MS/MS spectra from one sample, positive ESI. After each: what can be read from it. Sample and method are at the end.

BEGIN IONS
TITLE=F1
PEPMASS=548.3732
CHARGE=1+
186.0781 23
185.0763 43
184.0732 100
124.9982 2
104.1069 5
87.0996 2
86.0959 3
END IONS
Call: LPC 20:2, C28H54NO7P, [M+H]+; lysophosphatidylcholine by its class-specific fragments.
Fragment ions: 104.1069 = C5H14NO+; 184.0732 = C5H15NO4P+

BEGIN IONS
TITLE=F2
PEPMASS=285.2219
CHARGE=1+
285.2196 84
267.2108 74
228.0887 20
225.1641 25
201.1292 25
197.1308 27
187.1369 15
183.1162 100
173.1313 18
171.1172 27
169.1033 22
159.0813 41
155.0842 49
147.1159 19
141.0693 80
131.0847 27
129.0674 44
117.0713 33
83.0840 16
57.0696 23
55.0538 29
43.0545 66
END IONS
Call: Ion formula C20H29O+; adduct and structure open. Estimated probability 1.00.
Fragment ions: 43.0545 = C3H7+; 55.0538 = C4H7+; 57.0696 = C4H9+; 131.0847 = C10H11+; 141.0693 = C11H9+; 147.1159 = C11H15+; 171.1172 = C13H15+; 173.1313 = C13H17+; 183.1162 = C14H15+; 225.1641 = C17H21+ loss of C3H8O; 267.2108 = C20H27+ loss of H2O; 285.2196 = C20H29O+ precursor

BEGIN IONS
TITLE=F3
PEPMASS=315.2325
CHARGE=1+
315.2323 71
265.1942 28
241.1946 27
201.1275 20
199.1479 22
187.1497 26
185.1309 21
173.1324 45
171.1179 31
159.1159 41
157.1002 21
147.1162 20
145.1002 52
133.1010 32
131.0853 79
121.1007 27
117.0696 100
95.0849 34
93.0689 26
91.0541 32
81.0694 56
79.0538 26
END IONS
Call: Ion formula C21H31O2+; adduct and structure open. Estimated probability 1.00.
Fragment ions: 79.0538 = C6H7+; 81.0694 = C6H9+; 91.0541 = C7H7+; 93.0689 = C7H9+; 95.0849 = C7H11+; 117.0696 = C9H9+; 121.1007 = C9H13+; 131.0853 = C10H11+; 133.1010 = C10H13+; 145.1002 = C11H13+; 147.1162 = C11H15+; 157.1002 = C12H13+; 159.1159 = C12H15+; 173.1324 = C13H17+; 199.1479 = C15H19+; 201.1275 = C14H17O+; 241.1946 = C18H25+ loss of C3H6O2; 265.1942 = C20H25+ loss of CH6O2; 315.2323 = C21H31O2+ precursor

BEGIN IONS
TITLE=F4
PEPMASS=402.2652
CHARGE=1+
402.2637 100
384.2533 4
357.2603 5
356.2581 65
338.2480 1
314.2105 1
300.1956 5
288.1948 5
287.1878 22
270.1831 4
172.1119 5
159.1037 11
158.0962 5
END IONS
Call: Likely formula C24H35NO4 ([M+H]+, ion C24H36NO4+). Class: Carboxylic acids and derivatives. Estimated probability 0.97.
Fragment ions: 158.0962 = C11H12N+; 159.1037 = C11H13N+•; 172.1119 = C12H14N+; 287.1878 = C18H25NO2+•; 288.1948 = C18H26NO2+; 300.1956 = C19H26NO2+; 356.2581 = C23H34NO2+ loss of CH2O2; 384.2533 = C24H34NO3+ loss of H2O; 402.2637 = C24H36NO4+ precursor

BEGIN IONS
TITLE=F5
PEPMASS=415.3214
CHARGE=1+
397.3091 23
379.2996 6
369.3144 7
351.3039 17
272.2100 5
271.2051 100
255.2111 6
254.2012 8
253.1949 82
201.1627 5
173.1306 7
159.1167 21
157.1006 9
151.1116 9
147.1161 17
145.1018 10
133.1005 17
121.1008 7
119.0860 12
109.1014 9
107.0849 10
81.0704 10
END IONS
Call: Likely formula C27H42O3 ([M+H]+, ion C27H43O3+). Class: Steroids and steroid derivatives. Estimated probability 0.82.
Fragment ions: 81.0704 = C6H9+; 107.0849 = C8H11+; 109.1014 = C8H13+; 119.0860 = C9H11+; 121.1008 = C9H13+; 133.1005 = C10H13+; 145.1018 = C11H13+; 147.1161 = C11H15+; 151.1116 = C10H15O+; 157.1006 = C12H13+; 159.1167 = C12H15+; 201.1627 = C15H21+; 253.1949 = C19H25+; 255.2111 = C19H27+; 271.2051 = C19H27O+; 351.3039 = C26H39+ loss of CH2O2 + H2O; 369.3144 = C26H41O+ loss of CH2O2; 379.2996 = C27H39O+ loss of 2 H2O; 397.3091 = C27H41O2+ loss of H2O
Structure candidates for C27H42O3 [M+H]+, most likely first: Pseudodiosgenin, CC1=C(CCC(C)CO)OC2CC3C4CC=C5CC(O)CCC5(C)C4CCC3(C)C12: 0.29; diosgenin, CC1CCC2(OC1)OC1CC3C4CC=C5CC(O)CCC5(C)C4CCC3(C)C1C2C: 0.17; CC(C)CCCC1C(=O)OCC23CCC4C(CC=C5CC(O)CCC54C)C2CCC13: 0.14; CC1CCC2(OC1)OC1CC3C4CC=C5CC(O)CCC5(C)C4CCC3C1(C)C2C: 0.04; something else: 0.36

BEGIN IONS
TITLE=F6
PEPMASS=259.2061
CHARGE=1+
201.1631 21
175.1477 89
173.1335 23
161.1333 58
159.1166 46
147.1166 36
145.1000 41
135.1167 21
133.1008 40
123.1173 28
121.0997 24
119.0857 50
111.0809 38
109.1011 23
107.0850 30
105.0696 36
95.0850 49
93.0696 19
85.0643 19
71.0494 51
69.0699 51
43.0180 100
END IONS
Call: Ion formula C18H27O+; adduct and structure open. Estimated probability 1.00.
Fragment ions: 43.0180 = C2H3O+; 69.0699 = C5H9+; 71.0494 = C4H7O+; 85.0643 = C5H9O+; 93.0696 = C7H9+; 95.0850 = C7H11+; 105.0696 = C8H9+; 107.0850 = C8H11+; 109.1011 = C8H13+; 111.0809 = C7H11O+; 119.0857 = C9H11+; 123.1173 = C9H15+; 133.1008 = C10H13+; 135.1167 = C10H15+; 145.1000 = C11H13+; 147.1166 = C11H15+; 159.1166 = C12H15+; 175.1477 = C13H19+ loss of C5H8O; 201.1631 = C15H21+ loss of C3H6O

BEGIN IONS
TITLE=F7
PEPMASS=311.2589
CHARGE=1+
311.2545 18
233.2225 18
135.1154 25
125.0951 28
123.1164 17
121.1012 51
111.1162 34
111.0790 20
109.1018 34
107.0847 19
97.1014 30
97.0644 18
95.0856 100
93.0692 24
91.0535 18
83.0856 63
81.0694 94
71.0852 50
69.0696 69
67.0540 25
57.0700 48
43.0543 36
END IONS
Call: Ion formula C19H35O3+; adduct and structure open. Class: Glycerolipids. Estimated probability 1.00.
Fragment ions: 43.0543 = C3H7+; 57.0700 = C4H9+; 67.0540 = C5H7+; 69.0696 = C5H9+; 71.0852 = C5H11+; 81.0694 = C6H9+; 83.0856 = C6H11+; 91.0535 = C7H7+; 93.0692 = C7H9+; 95.0856 = C7H11+; 97.0644 = C6H9O+; 97.1014 = C7H13+; 107.0847 = C8H11+; 109.1018 = C8H13+; 111.1162 = C8H15+; 121.1012 = C9H13+; 123.1164 = C9H15+; 125.0951 = C8H13O+; 311.2545 = C19H35O3+ precursor

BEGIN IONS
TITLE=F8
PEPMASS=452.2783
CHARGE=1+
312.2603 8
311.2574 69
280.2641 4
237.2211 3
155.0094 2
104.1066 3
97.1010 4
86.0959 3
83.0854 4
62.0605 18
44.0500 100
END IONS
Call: lysophosphatidylethanolamine; LPE 16:1; C21H42NO7P; [M+H]+.
Fragment ions: 44.0500 = C2H6N+; 62.0605 = C2H8NO+; 83.0854 = C6H11+; 311.2574 = C19H35O3+

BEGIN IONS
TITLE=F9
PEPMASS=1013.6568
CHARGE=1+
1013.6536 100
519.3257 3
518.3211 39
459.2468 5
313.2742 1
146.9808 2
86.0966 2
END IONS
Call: Ion formula C48H100N2NaO14P2+; adduct and structure open. Class: Glycerophospholipids. Estimated probability 0.99.
Fragment ions: 86.0966 = C5H12N+; 518.3211 = C24H50NNaO7P+; 1013.6536 = C48H100N2NaO14P2+ precursor

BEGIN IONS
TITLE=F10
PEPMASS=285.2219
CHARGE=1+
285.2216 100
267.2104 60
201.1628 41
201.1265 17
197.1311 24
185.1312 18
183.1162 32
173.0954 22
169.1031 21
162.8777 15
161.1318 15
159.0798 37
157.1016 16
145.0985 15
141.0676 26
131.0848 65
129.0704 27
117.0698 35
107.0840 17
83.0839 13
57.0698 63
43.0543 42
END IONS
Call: Ion formula C20H29O+; adduct and structure open. Estimated probability 1.00.
Fragment ions: 43.0543 = C3H7+; 57.0698 = C4H9+; 117.0698 = C9H9+; 129.0704 = C10H9+; 131.0848 = C10H11+; 157.1016 = C12H13+; 159.0798 = C11H11O+; 161.1318 = C12H17+; 173.0954 = C12H13O+; 183.1162 = C14H15+; 185.1312 = C14H17+; 201.1265 = C14H17O+ loss of C6H12; 201.1628 = C15H21+ loss of C5H8O; 267.2104 = C20H27+ loss of H2O; 285.2216 = C20H29O+ precursor

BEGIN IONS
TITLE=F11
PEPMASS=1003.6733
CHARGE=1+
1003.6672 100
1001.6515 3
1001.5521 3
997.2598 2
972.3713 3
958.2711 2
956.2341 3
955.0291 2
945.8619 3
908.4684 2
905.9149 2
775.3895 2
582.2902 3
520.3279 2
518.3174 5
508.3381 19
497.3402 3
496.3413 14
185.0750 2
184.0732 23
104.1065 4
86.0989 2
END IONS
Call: Unknown.

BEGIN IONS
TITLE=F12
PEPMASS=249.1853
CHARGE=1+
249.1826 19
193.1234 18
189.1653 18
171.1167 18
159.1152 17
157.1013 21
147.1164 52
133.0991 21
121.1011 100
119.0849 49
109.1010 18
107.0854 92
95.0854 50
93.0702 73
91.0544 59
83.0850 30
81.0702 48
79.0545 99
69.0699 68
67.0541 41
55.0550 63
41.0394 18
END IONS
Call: Ion formula C16H25O2+; adduct and structure open. Estimated probability 1.00.
Fragment ions: 41.0394 = C3H5+; 55.0550 = C4H7+; 67.0541 = C5H7+; 69.0699 = C5H9+; 79.0545 = C6H7+; 81.0702 = C6H9+; 83.0850 = C6H11+; 91.0544 = C7H7+; 93.0702 = C7H9+; 95.0854 = C7H11+; 107.0854 = C8H11+; 109.1010 = C8H13+; 119.0849 = C9H11+; 121.1011 = C9H13+; 147.1164 = C11H15+; 171.1167 = C13H15+ loss of C3H10O2; 249.1826 = C16H25O2+ precursor

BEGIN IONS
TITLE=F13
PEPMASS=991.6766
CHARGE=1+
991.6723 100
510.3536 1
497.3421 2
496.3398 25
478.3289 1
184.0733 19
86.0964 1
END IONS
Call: Ion formula C48H101N2O14P2+; adduct and structure open. Class: Glycerophospholipids. Estimated probability 0.98.
Fragment ions: 184.0733 = C5H15NO4P+; 496.3398 = C24H51NO7P+; 991.6723 = C48H101N2O14P2+ precursor

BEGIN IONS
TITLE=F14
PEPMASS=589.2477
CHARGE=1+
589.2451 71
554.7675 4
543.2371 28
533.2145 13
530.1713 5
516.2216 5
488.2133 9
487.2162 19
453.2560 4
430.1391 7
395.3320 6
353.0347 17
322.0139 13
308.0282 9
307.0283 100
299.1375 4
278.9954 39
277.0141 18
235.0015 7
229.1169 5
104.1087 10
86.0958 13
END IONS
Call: No annotation.

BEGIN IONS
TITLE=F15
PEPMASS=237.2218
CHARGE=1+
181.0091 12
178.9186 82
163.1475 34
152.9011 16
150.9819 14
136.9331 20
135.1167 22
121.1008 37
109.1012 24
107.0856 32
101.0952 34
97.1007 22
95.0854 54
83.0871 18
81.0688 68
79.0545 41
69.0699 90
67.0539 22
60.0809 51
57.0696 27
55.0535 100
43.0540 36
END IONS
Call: Ion formula C16H29O+; adduct and structure open. Estimated probability 1.00.
Fragment ions: 43.0540 = C3H7+; 55.0535 = C4H7+; 57.0696 = C4H9+; 67.0539 = C5H7+; 69.0699 = C5H9+; 79.0545 = C6H7+; 81.0688 = C6H9+; 95.0854 = C7H11+; 97.1007 = C7H13+; 101.0952 = C6H13O+; 107.0856 = C8H11+; 109.1012 = C8H13+; 121.1008 = C9H13+; 135.1167 = C10H15+; 163.1475 = C12H19+ loss of C4H10O

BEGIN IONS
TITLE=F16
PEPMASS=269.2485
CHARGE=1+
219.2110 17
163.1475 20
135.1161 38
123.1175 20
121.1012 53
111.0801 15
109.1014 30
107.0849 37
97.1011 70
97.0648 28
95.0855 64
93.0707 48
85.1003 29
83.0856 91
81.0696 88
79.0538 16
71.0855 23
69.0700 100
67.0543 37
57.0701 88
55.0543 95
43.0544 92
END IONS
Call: Ion formula C17H33O2+; adduct and structure open. Class: Fatty Acyls. Estimated probability 1.00.
Fragment ions: 43.0544 = C3H7+; 55.0543 = C4H7+; 57.0701 = C4H9+; 67.0543 = C5H7+; 69.0700 = C5H9+; 71.0855 = C5H11+; 79.0538 = C6H7+; 81.0696 = C6H9+; 83.0856 = C6H11+; 85.1003 = C6H13+; 93.0707 = C7H9+; 95.0855 = C7H11+; 97.0648 = C6H9O+; 97.1011 = C7H13+; 107.0849 = C8H11+; 109.1014 = C8H13+; 111.0801 = C7H11O+; 121.1012 = C9H13+; 123.1175 = C9H15+; 135.1161 = C10H15+; 219.2110 = C16H27+ loss of CH6O2
Structure candidates for C17H34O3 [M+H-H2O]+, most likely first: methyl 7-hydroxyhexadecanoate, CCCCCCCCCC(O)CCCCCC(=O)OC: 0.07; methyl 10-hydroxyhexadecanoate, CCCCCCC(O)CCCCCCCCC(=O)OC: 0.07; methyl 8-hydroxyhexadecanoate, CCCCCCCCC(O)CCCCCCC(=O)OC: 0.06; methyl 6-hydroxyhexadecanoate, CCCCCCCCCCC(O)CCCCC(=O)OC: 0.05; methyl 9-hydroxyhexadecanoate, CCCCCCCC(O)CCCCCCCC(=O)OC: 0.03; something else: 0.72

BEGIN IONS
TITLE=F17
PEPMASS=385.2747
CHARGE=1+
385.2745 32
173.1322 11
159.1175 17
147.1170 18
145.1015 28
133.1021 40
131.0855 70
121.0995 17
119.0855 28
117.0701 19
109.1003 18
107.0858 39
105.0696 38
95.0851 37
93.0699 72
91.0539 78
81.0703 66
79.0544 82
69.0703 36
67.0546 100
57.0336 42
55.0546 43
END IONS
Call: Ion formula C25H37O3+; adduct and structure open. Estimated probability 0.99.
Fragment ions: 55.0546 = C4H7+; 57.0336 = C3H5O+; 67.0546 = C5H7+; 69.0703 = C5H9+; 79.0544 = C6H7+; 81.0703 = C6H9+; 91.0539 = C7H7+; 93.0699 = C7H9+; 95.0851 = C7H11+; 105.0696 = C8H9+; 107.0858 = C8H11+; 109.1003 = C8H13+; 117.0701 = C9H9+; 119.0855 = C9H11+; 131.0855 = C10H11+; 145.1015 = C11H13+; 147.1170 = C11H15+; 159.1175 = C12H15+; 173.1322 = C13H17+; 385.2745 = C25H37O3+ precursor

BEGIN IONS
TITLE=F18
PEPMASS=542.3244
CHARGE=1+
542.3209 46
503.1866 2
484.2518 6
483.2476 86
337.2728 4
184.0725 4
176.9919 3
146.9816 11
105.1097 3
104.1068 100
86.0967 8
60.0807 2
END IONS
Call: Likely formula C26H50NO7P ([M+Na]+, ion C26H50NNaO7P+). Class: Glycerophospholipids. Estimated probability 0.99.
Fragment ions: 86.0967 = C5H12N+; 104.1068 = C5H14NO+; 146.9816 = C2H5NaO4P+; 483.2476 = C23H41NaO7P+ loss of C3H9N; 542.3209 = C26H50NNaO7P+ precursor

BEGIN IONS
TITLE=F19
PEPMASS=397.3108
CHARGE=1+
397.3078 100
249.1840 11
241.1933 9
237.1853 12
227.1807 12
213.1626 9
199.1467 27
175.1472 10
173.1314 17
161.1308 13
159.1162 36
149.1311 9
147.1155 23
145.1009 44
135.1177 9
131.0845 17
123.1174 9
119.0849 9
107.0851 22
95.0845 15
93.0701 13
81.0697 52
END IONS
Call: Ion formula C27H41O2+; adduct and structure open. Class: Steroids and steroid derivatives. Estimated probability 1.00.
Fragment ions: 81.0697 = C6H9+; 93.0701 = C7H9+; 95.0845 = C7H11+; 107.0851 = C8H11+; 119.0849 = C9H11+; 123.1174 = C9H15+; 131.0845 = C10H11+; 145.1009 = C11H13+; 159.1162 = C12H15+; 173.1314 = C13H17+; 175.1472 = C13H19+; 213.1626 = C16H21+; 237.1853 = C15H25O2+; 249.1840 = C16H25O2+; 397.3078 = C27H41O2+ precursor
Structure candidates, most likely first: 3beta,7alpha-Dihydroxy-5-cholestenoate, CC(CCCC(C)C1CCC2C3C(O)C=C4CC(O)CCC4(C)C3CCC12C)C(=O)O as [M+H-2H2O]+: 0.22; CC(CCCC(C)C1CCC2C3C=CC4=CC(O)CCC4(C)C3CCC12C)C(=O)O as [M+H-H2O]+: 0.04; 3beta,4beta-dihydroxycholest-5-en-26-oate, CC(CCCC(C)C1CCC2C3CC=C4C(O)C(O)CCC4(C)C3CCC12C)C(=O)O as [M+H-2H2O]+: 0.04; something else: 0.70

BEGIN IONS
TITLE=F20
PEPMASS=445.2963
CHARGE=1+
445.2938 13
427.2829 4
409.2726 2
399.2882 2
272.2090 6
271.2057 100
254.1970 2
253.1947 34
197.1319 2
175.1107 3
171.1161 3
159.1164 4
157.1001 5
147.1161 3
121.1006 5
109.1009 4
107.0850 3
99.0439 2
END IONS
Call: Ion formula C27H41O5+; adduct and structure open. Class: Steroids and steroid derivatives. Estimated probability 1.00.
Fragment ions: 121.1006 = C9H13+; 157.1001 = C12H13+; 159.1164 = C12H15+; 253.1947 = C19H25+; 271.2057 = C19H27O+; 445.2938 = C27H41O5+ precursor

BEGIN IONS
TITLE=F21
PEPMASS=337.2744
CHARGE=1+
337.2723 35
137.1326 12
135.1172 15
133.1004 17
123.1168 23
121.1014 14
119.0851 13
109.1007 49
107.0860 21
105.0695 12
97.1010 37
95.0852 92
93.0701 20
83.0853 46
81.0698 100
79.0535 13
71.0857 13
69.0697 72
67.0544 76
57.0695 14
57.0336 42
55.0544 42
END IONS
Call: Ion formula C21H37O3+; adduct and structure open. Estimated probability 1.00.
Fragment ions: 55.0544 = C4H7+; 57.0336 = C3H5O+; 57.0695 = C4H9+; 67.0544 = C5H7+; 69.0697 = C5H9+; 71.0857 = C5H11+; 79.0535 = C6H7+; 81.0698 = C6H9+; 83.0853 = C6H11+; 93.0701 = C7H9+; 95.0852 = C7H11+; 97.1010 = C7H13+; 105.0695 = C8H9+; 107.0860 = C8H11+; 109.1007 = C8H13+; 119.0851 = C9H11+; 121.1014 = C9H13+; 123.1168 = C9H15+; 133.1004 = C10H13+; 135.1172 = C10H15+; 137.1326 = C10H17+; 337.2723 = C21H37O3+ precursor

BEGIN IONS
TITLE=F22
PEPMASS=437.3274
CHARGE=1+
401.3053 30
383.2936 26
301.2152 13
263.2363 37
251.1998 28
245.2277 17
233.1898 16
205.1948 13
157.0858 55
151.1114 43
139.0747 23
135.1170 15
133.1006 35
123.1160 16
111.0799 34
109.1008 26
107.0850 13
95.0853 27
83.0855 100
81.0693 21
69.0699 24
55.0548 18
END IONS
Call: Ion formula probably C26H45O5+. Estimated probability 0.69.
Fragment ions: 55.0548 = C4H7+; 69.0699 = C5H9+; 81.0693 = C6H9+; 83.0855 = C6H11+; 95.0853 = C7H11+; 107.0850 = C8H11+; 109.1008 = C8H13+; 111.0799 = C7H11O+; 123.1160 = C9H15+; 133.1006 = C10H13+; 135.1170 = C10H15+; 139.0747 = C8H11O2+; 151.1114 = C10H15O+; 157.0858 = C8H13O3+; 205.1948 = C15H25+; 233.1898 = C16H25O+; 251.1998 = C16H27O2+; 263.2363 = C18H31O+; 383.2936 = C26H39O2+ loss of 3 H2O; 401.3053 = C26H41O3+ loss of 2 H2O

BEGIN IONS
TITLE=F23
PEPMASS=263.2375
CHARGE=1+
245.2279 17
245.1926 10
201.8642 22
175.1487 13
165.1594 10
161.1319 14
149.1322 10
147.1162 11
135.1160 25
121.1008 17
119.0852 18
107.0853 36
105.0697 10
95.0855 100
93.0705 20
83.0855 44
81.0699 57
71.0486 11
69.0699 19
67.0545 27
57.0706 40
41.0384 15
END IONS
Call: Ion formula C18H31O+; adduct and structure open. Estimated probability 1.00.
Fragment ions: 41.0384 = C3H5+; 57.0706 = C4H9+; 67.0545 = C5H7+; 69.0699 = C5H9+; 71.0486 = C4H7O+; 81.0699 = C6H9+; 83.0855 = C6H11+; 93.0705 = C7H9+; 95.0855 = C7H11+; 105.0697 = C8H9+; 107.0853 = C8H11+; 119.0852 = C9H11+; 121.1008 = C9H13+; 135.1160 = C10H15+; 147.1162 = C11H15+; 149.1322 = C11H17+; 161.1319 = C12H17+; 175.1487 = C13H19+ loss of C5H12O
Structure candidates for C18H30O [M+H]+, most likely first: CC12CCC(O)CC1CCC1C3CCCC3CCC12: 0.06; CC12CCC3C4CCCCC4CCC3C1CCC2O: 0.06; CC12CCCC1C1CCC3CC(O)CC3(C)C1CC2: 0.06; CC1C=C2CCC3C(C)(C)C(O)CCC3(C)C2CC1: 0.04; something else: 0.78

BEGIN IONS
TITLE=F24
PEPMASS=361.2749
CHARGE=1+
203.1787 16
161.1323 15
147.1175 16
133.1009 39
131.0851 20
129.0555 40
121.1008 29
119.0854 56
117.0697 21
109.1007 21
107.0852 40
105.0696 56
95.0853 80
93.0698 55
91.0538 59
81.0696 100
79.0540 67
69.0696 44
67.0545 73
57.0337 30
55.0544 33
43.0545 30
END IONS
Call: Ion formula C23H37O3+; adduct and structure open. Estimated probability 1.00.
Fragment ions: 43.0545 = C3H7+; 55.0544 = C4H7+; 57.0337 = C3H5O+; 67.0545 = C5H7+; 69.0696 = C5H9+; 79.0540 = C6H7+; 81.0696 = C6H9+; 91.0538 = C7H7+; 93.0698 = C7H9+; 95.0853 = C7H11+; 105.0696 = C8H9+; 107.0852 = C8H11+; 109.1007 = C8H13+; 117.0697 = C9H9+; 119.0854 = C9H11+; 121.1008 = C9H13+; 131.0851 = C10H11+; 133.1009 = C10H13+; 147.1175 = C11H15+; 161.1323 = C12H17+; 203.1787 = C15H23+

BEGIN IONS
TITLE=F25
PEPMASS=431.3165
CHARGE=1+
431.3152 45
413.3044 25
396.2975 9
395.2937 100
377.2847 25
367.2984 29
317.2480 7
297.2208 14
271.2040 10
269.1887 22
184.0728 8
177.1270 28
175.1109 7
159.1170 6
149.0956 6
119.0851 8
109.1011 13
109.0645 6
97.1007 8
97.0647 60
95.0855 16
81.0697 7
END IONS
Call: Level 2: C27H42O4 | [M+H]+ | CC(CCCC(C)C1CCC2C3C(O)CC4=CC(=O)CCC4(C)C3CCC12C)C(=O)O. Belongs to Steroids and steroid derivatives.
Fragment ions: 81.0697 = C6H9+; 95.0855 = C7H11+; 97.0647 = C6H9O+; 109.1011 = C8H13+; 119.0851 = C9H11+; 149.0956 = C10H13O+; 159.1170 = C12H15+; 175.1109 = C12H15O+; 177.1270 = C12H17O+; 269.1887 = C19H25O+; 297.2208 = C21H29O+; 317.2480 = C21H33O2+; 367.2984 = C26H39O+ loss of CH2O2 + H2O; 395.2937 = C27H39O2+ loss of 2 H2O; 413.3044 = C27H41O3+ loss of H2O; 431.3152 = C27H43O4+ precursor

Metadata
Organism: Homo sapiens
Instrument: 6545 Q-TOF LC/MS
Dose: 15 uL injection
Title: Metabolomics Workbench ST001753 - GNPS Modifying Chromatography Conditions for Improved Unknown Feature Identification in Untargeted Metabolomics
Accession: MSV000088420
